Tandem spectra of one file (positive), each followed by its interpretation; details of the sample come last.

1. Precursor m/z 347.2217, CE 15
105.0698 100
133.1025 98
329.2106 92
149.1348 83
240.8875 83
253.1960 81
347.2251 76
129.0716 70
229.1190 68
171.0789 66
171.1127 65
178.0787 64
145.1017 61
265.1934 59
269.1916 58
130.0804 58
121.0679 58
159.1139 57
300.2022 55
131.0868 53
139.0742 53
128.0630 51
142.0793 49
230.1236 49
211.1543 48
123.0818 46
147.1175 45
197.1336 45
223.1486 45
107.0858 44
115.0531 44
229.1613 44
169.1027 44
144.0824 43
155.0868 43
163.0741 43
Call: Assigned ions: 133.1025 C10H13+, 105.0698 C8H9+. Ion formula C21H31O4+; adduct and structure open. (p = 0.95). tR 6.3 min.

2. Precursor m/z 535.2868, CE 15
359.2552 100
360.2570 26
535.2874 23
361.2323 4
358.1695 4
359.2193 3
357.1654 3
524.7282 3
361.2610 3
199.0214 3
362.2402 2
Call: Fragment formulas: 361.2323 C20H34NaO4+, 359.2552 C21H36NaO3+. Ion C27H44NaO9+, likely [M+Na]+ of C27H44O9; structure open. Class: Steroids and steroid derivatives. (p = 0.95). tR 6.9 min.
Chance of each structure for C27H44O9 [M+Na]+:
- 9% Pregnanetriol 3a-O-b-glucuronide, CC(O)C1(O)CCC2C3CCC4CC(OC5OC(C(=O)O)C(O)C(O)C5O)CCC4(C)C3CCC21C
- 4% CC(O)C1CCC2C3CC(O)C4CC(OC5OC(C(=O)O)C(O)C(O)C5O)CCC4(C)C3CCC12C
- 87% none of these

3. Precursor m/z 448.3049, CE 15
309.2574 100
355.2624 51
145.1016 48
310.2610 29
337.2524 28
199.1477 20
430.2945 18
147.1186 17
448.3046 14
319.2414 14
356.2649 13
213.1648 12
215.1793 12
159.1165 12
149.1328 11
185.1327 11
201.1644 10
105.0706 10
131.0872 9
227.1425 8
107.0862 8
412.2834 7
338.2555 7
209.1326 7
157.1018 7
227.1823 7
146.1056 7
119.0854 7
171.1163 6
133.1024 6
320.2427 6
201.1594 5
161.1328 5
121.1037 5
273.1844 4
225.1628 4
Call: Assigned ions: 430.2945 C26H40NO4+, 355.2624 C24H35O2+, 337.2524 C24H33O+, 309.2574 C23H33+, 199.1477 C15H19+, 145.1016 C11H13+. Ion C26H42NO5+, likely [M+H]+ of C26H41NO5; structure open. Class: Steroids and steroid derivatives. (p = 0.93). tR 7.2 min.
Chance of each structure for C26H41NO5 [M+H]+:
- 12% CC(CCC(=O)NCC(=O)O)C1CCC2C3CCC4CC(O)CCC4(C)C3CC(=O)C12C (in silico)
- 88% none of these

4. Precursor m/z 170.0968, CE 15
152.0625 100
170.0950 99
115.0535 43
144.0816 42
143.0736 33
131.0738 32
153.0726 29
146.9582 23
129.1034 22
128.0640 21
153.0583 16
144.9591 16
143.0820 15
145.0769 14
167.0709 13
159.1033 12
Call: Assigned ions: 144.0816 C10H10N+, 115.0535 C9H7+. Ion formula C12H12N+; adduct and structure open. (p = 0.98). tR 9.7 min.

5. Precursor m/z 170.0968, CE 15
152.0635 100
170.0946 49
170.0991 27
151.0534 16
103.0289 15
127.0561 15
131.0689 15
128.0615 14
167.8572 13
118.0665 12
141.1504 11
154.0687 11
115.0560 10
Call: Ion formula C12H12N+; adduct and structure open. (p = 0.99). tR 11.8 min.

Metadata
MS platform: Waters SYNAPT G2-S
